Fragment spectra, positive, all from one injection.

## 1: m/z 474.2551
85.0285	13	C4H5O2+
89.0598	21	C4H9O2+
97.0285	12	C5H5O2+
101.0962	8	C6H13O+
107.0703	28	C4H11O3+
115.0390	7	C5H7O3+
127.0390	7	C6H7O3+
133.0495	5	C5H9O4+
145.0496	8	C6H9O4+
163.1330	100	C8H19O3+
Ion C19H40NO12+, likely [M+NH4]+ of C19H36O12; structure open. Likely class: Organooxygen compounds. (p = 1.00). Observed at 2.2 min.

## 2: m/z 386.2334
85.0285	12	C4H5O2+
117.0912	20	C6H13O2+
131.1068	81	C7H15O2+
175.1327	5	C9H19O3+
189.1484	7	C10H21O3+
207.1593	100	C10H23O4+
Ion C23H32NO4+; neutral C23H31NO4, RDBE 9; structure open. Observed at 2.1 min.

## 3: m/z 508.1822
106.0288	4	C6H4NO+
107.0492	26	C7H7O+
109.0285	2
124.0394	37	C6H6NO2+
250.0712	4
268.0817	100	C12H14NO6+
374.1241	18	C19H20NO7+
Tentative composition C24H30NO11+. Likely class: Organooxygen compounds. (p = 0.85). Observed at 2.4 min.

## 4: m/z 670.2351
107.0492	28	C7H7O+
124.0395	32	C6H6NO2+
250.0714	5	C12H12NO5+
268.0815	100	C12H14NO6+
374.1238	26	C19H20NO7+
Tentative composition C30H40NO16+. (p = 0.50). Observed at 2.3 min.

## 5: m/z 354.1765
81.0337	12	C5H5O+
85.0286	89	C4H5O2+
87.0078	33	C3H3O3+
97.0285	39	C5H5O2+
99.0443	13	C5H7O2+
105.0184	100	C3H5O4+
108.0444	2
109.0285	31	C6H5O2+
127.0391	92	C6H7O3+
129.0181	2
145.0496	39	C6H9O4+
159.0290	14	C6H7O5+
189.0395	5	C7H9O6+
213.0401	4
231.0501	30
249.0608	6
Ion C14H28NO9+, likely [M+NH4]+ of C14H24O9; structure open. Likely class: Fatty Acyls. (p = 1.00). Observed at 2.5 min.
Possible structures for C14H24O9 [M+NH4]+ (probability): CC(C)CCOC1OC(COC(=O)CC(=O)O)C(O)C(O)C1O (in silico): 0.07 | CCCCCOC1OC(COC(=O)CC(=O)O)C(O)C(O)C1O (in silico): 0.05 | none of these: 0.88

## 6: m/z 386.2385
85.0286	15	C4H5O2+
117.0909	11	C6H13O2+
127.0395	2
131.1067	100	C7H15O2+
145.0493	5	C6H9O4+
189.1483	6	C10H21O3+
207.1592	98	C10H23O4+
Ion C16H36NO9+, likely [M+NH4]+ of C16H32O9; structure open. (p = 0.99). Observed at 2.1 min.

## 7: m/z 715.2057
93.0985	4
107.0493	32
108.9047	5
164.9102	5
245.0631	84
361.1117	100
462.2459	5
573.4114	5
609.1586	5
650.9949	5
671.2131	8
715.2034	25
No confident match or formula. Observed at 2.4 min.

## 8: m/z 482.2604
79.0545	9	C6H7+
81.0339	3
81.0702	3
85.0286	39	C4H5O2+
91.0541	4	C7H7+
93.0700	57	C7H9+
95.0858	11	C7H11+
97.0285	35	C5H5O2+
105.0700	4
107.0856	100	C8H11+
109.0285	3
109.1014	4	C8H13+
109.1354	2
115.0390	21	C5H7O3+
119.0859	3
121.1009	3
127.0391	20	C6H7O3+
133.0495	18	C5H9O4+
133.1014	3
135.1169	99	C10H15+
145.0497	23	C6H9O4+
153.1273	13	C10H17O+
163.0601	2
199.0605	3
223.0602	5	C11H11O5+
241.0709	9	C11H13O6+
249.1488	4
259.0822	4	C11H15O7+
267.1589	4
277.0898	2
279.1605	3
Ion C21H40NO11+, likely [M+NH4]+ of C21H36O11; structure open. Likely class: Prenol lipids. (p = 0.99). Observed at 2.2 min.

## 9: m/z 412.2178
83.0857	24	C6H11+
85.0286	100	C4H5O2+
87.0443	6
91.0390	6	C3H7O3+
97.0285	79	C5H5O2+
99.0440	5	C5H7O2+
101.0962	24	C6H13O+
103.0392	2	C4H7O3+
109.0285	11	C6H5O2+
111.0804	5	C7H11O+
115.0391	45	C5H7O3+
127.0389	49	C6H7O3+
133.0496	37	C5H9O4+
139.0757	4	C8H11O2+
141.0908	2	C8H13O2+
145.0496	69	C6H9O4+
150.0759	2	C5H12NO4+
163.0604	12	C6H11O5+
167.1072	3
184.0724	2
193.0502	2	C10H9O4+
199.0603	5	C9H11O5+
217.0704	2	C9H13O6+
223.0597	9	C11H11O5+
227.1262	3
241.0710	12
245.1384	3	C12H21O5+
259.0816	14
263.1487	7	C12H23O6+
295.1013	5	C11H19O9+
[M+NH4]+, C17H30O10, CCC=CCCOC1OC(COC2OCC(O)C(O)C2O)C(O)C(O)C1O, 3-Hexenylvicianoside [level 2] Regioisomers cannot be ruled out by MS2. (Lipids and lipid-like molecules > Fatty Acyls). Observed at 2.2 min.

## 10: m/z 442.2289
85.0285	51	C4H5O2+
87.0441	2
95.0856	26	C7H11+
97.0285	45	C5H5O2+
109.0284	4
115.0390	34	C5H7O3+
127.0390	29	C6H7O3+
131.1067	100	C7H15O2+
133.0496	30	C5H9O4+
145.0497	30	C6H9O4+
163.0603	6	C6H11O5+
193.0500	3
199.0595	2
223.0605	6	C11H11O5+
227.1282	10	C12H19O4+
241.0704	6	C11H13O6+
245.1384	16	C12H21O5+
259.0810	3
305.1361	2
Ion C18H36NO11+, likely [M+NH4]+ of C18H32O11; structure open. Likely class: Fatty Acyls. (p = 1.00). Observed at 2.3 min.

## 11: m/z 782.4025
85.0286	79	C4H5O2+
91.0391	4	C3H7O3+
97.0285	53	C5H5O2+
99.0440	4	C5H7O2+
103.0390	3
109.0286	8	C6H5O2+
115.0390	33	C5H7O3+
127.0390	51	C6H7O3+
133.0496	43	C5H9O4+
145.0496	100	C6H9O4+
150.0761	5	C5H12NO4+
163.0603	35	C6H11O5+
185.1172	3
193.0494	3
199.0599	4
217.0700	4	C9H13O6+
223.0602	10	C11H11O5+
241.0710	13	C11H13O6+
251.1489	27	C11H23O6+
259.0813	29	C11H15O7+
277.0918	5	C11H17O8+
295.1022	35	C11H19O9+
400.2178	13	C16H34NO10+
447.3460	4
Ion C32H64NO20+, likely [2M+NH4]+ of C16H30O10; structure open. Likely class: Fatty Acyls. This ion alone may not settle the call. (p = 0.92). Observed at 2.0 min.

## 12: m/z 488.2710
85.0285	24	C4H5O2+
97.0285	22	C5H5O2+
101.0962	49	C6H13O+
109.0285	3
115.0390	9	C5H7O3+
127.0390	10	C6H7O3+
133.0494	9	C5H9O4+
145.0496	11	C6H9O4+
159.1380	13	C9H19O2+
177.1486	100	C9H21O3+
241.0711	2
447.3470	3
Tentative composition C20H42NO12+. (p = 0.70). Observed at 2.3 min.

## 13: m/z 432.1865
85.0286	100	C4H5O2+
87.0441	6	C4H7O2+
91.0388	4	C3H7O3+
97.0285	80	C5H5O2+
99.0443	4	C5H7O2+
107.0493	4	C7H7O+
109.0285	5	C6H5O2+
115.0391	57	C5H7O3+
121.0650	71	C8H9O+
127.0390	41	C6H7O3+
133.0496	51	C5H9O4+
145.0496	59	C6H9O4+
150.0762	4
159.0648	3
163.0605	5	C6H11O5+
181.0648	4
199.0601	5	C9H11O5+
207.1381	3
223.0598	6	C11H11O5+
225.1488	4	C13H21O3+
241.0708	11	C11H13O6+
259.0826	10
412.6503	3
Ion C19H30NO10+, likely [M+NH4]+ of C19H26O10; structure open. (p = 1.00). Observed at 2.3 min.
Possible structures for C19H26O10 [M+NH4]+ (probability): Ptelatoside A, C=Cc1ccc(OC2OC(COC3OCC(O)C(O)C3O)C(O)C(O)C2O)cc1: 0.18 | C=Cc1ccc(OC2OC(COC3OCC(O)(CO)C3O)C(O)C(O)C2O)cc1: 0.10 | none of these: 0.72

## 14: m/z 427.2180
85.0286	100	C4H5O2+
87.0439	4
91.0390	5	C3H7O3+
97.0285	51	C5H5O2+
97.1014	42	C7H13+
99.0440	4	C5H7O2+
109.0283	4
115.0389	31	C5H7O3+
115.1120	14	C7H15O+
127.0391	34	C6H7O3+
133.0497	32	C5H9O4+
145.0497	51	C6H9O4+
163.0603	10	C6H11O5+
211.1329	14	C12H19O3+
Ion C18H35O11+, likely [M+H]+ of C18H34O11; structure open. Likely class: Fatty Acyls. (p = 0.97). Observed at 2.3 min.

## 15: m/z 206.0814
103.0545	3
118.0652	11	C8H8N+
120.0809	100	C8H10N+
146.0601	14	C9H8NO+
188.0706	16	C11H10NO2+
206.0820	9	precursor
Composition C11H12NO3+; not identified further. Possibly formed in the source. (p = 1.00). Observed at 2.2 min.

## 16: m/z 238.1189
82.0653	10	C5H8N+
84.0810	77	C5H10N+
95.0605	2
108.0808	6	C7H10N+
110.0601	5	C6H8NO+
112.0394	4	C5H6NO2+
124.0758	14	C7H10NO+
126.0914	100	C7H12NO+
128.0707	32	C6H10NO2+
152.0708	5	C8H10NO2+
170.0813	56	C8H12NO3+
194.1289	5	C10H16N3O+
Ion C11H16N3O3+, likely [M+H]+ of C11H15N3O3; structure open. (p = 0.97). Observed at 2.2 min.

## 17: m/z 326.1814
81.0337	5	C5H5O+
83.0857	14	C6H11+
85.0286	100	C4H5O2+
91.0391	7	C3H7O3+
97.0285	23	C5H5O2+
99.0440	6	C5H7O2+
101.0961	10	C6H13O+
109.0286	10	C6H5O2+
127.0391	37	C6H7O3+
145.0496	55	C6H9O4+
163.0605	7	C6H11O5+
Ion C13H28NO8+, likely [M+NH4]+ of C13H24O8; structure open. Likely class: Fatty Acyls. (p = 0.98). Observed at 2.3 min.

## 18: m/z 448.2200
81.0338	4	C5H5O+
85.0286	100	C4H5O2+
91.0543	9	C7H7+
97.0285	87	C5H5O2+
109.0284	5	C6H5O2+
115.0391	44	C5H7O3+
116.9933	4
119.0856	59	C9H11+
120.0814	4
121.0284	71	C7H5O2+
127.0390	65	C6H7O3+
133.0494	51	C5H9O4+
137.0963	5	C9H13O+
145.0496	91	C6H9O4+
163.0603	7	C6H11O5+
215.1070	6	C14H15O2+
223.0592	5	C11H11O5+
241.0728	10	C14H11NO3+•
259.0816	19	C11H15O7+
259.9411	4
299.1521	7
Ion C20H34NO10+, likely [M+NH4]+ of C20H30O10; structure open. (p = 1.00). Observed at 2.5 min.
Possible structures for C20H30O10 [M+NH4]+ (probability): CC(COC1OC(COC2OCC(O)C(O)C2O)C(O)C(O)C1O)c1ccccc1 (in silico): 0.09 | OC1COC(OCC2OC(OCCCc3ccccc3)C(O)C(O)C2O)C(O)C1O (in silico): 0.03 | none of these: 0.88

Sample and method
Organism: Cucumis melo
Instrument: Q Exactive
Preparation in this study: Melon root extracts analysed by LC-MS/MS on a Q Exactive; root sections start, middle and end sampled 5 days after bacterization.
Time: 5 days
Material: root, middle section
Title: bacterized roots
Tags: Bacterized melon roots
